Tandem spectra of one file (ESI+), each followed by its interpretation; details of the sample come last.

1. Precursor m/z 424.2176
104.1074	999	C5H14NO+
424.2183	546	C18H34NO10+ precursor
374.1810	342	C17H28NO8+
132.1020	211	C6H14NO2+
86.0970	55	C5H12N+
392.1916	53	C17H30NO9+
249.1269	25
Which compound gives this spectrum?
Level 4: C18H34NO10+. tR 1.9 min.

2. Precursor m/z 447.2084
86.0970	999	C5H12N+
201.1233	279	C9H17N2O3+
247.1287	212	C10H19N2O5+
148.0604	160	C5H10NO4+
201.0870	134	C8H13N2O4+
229.1180	132	C10H17N2O4+
173.1284	118	C8H17N2O2+
173.0921	115	C7H13N2O3+
261.1446	104	C11H21N2O5+
185.1648	102	C10H21N2O+
187.1076	96	C8H15N2O3+
102.0554	93	C4H8NO2+
84.0450	84	C4H6NO+
215.1027	80	C9H15N2O4+
Which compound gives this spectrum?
C18H31N4O9+; most likely C18H30N4O9 as [M+H]+. No structure assigned. tR 1.9 min.

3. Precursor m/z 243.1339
86.0970	999	C5H12N+
84.0450	656	C4H6NO+
132.1020	642	C6H14NO2+
197.1285	559	C10H17N2O2+
243.1361	120	C11H19N2O4+ precursor
129.1023	91
129.0659	89	C5H9N2O2+
84.0814	86	C5H10N+
141.0658	65
100.1125	49	C6H14N+
116.0709	35	C5H10NO2+
225.1259	25
Best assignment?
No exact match. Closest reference: Pyroglutamylvaline, CC(C)C(NC(=O)C1CCC(=O)N1)C(=O)O ([M+H]+ 229.1183), shifted by +14.0157 (+CH2). Formula C11H18N2O4, [M+H]+. Probably one more CH2 (methylated form or homolog); the site is not known. The link is tentative. tR 1.9 min.

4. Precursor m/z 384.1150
252.0726	999	C9H10N5O4+ (piece *n1cnc2c(NC(CC(=O)O)C(=O)O)ncnc21)
384.1148	146	C14H18N5O8+ precursor
162.0773	106	C7H8N5+
234.0620	101
136.0617	72	C5H6N5+ protonated adenine
192.0515	55
206.0671	55
188.0566	46	C8H6N5O+
105.0703	32
104.1074	29
352.1862	29
122.0966	27
Best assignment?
Putatively S-N6-succinyladenosine (C14H17N5O8, [M+H]+): O=C(O)CC(Nc1ncnc2c1ncn2C1OC(CO)C(O)C1O)C(=O)O. tR 1.9 min.

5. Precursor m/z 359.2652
129.1022	999	C6H13N2O+
84.0813	600	C5H10N+
227.1387	226	C11H19N2O3+
359.2628	221	C17H35N4O4+ precursor
271.1284	190
300.1675	106
183.1490	105	C10H19N2O+
228.1703	101	C11H22N3O2+
86.0969	62	C5H12N+
344.1575	62
186.0997	51
101.1076	44	C5H13N2+
231.1699	36
210.1599	33
What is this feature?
C17H35N4O4+; most likely C17H34N4O4 as [M+H]+. No structure assigned. tR 1.9 min.

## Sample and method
Source given for the study: environmental samples
Acquired on: Q Exactive
Extract: PPL solid-phase extraction
Setting: sea foam
Material: seawater dissolved organic matter
Dataset: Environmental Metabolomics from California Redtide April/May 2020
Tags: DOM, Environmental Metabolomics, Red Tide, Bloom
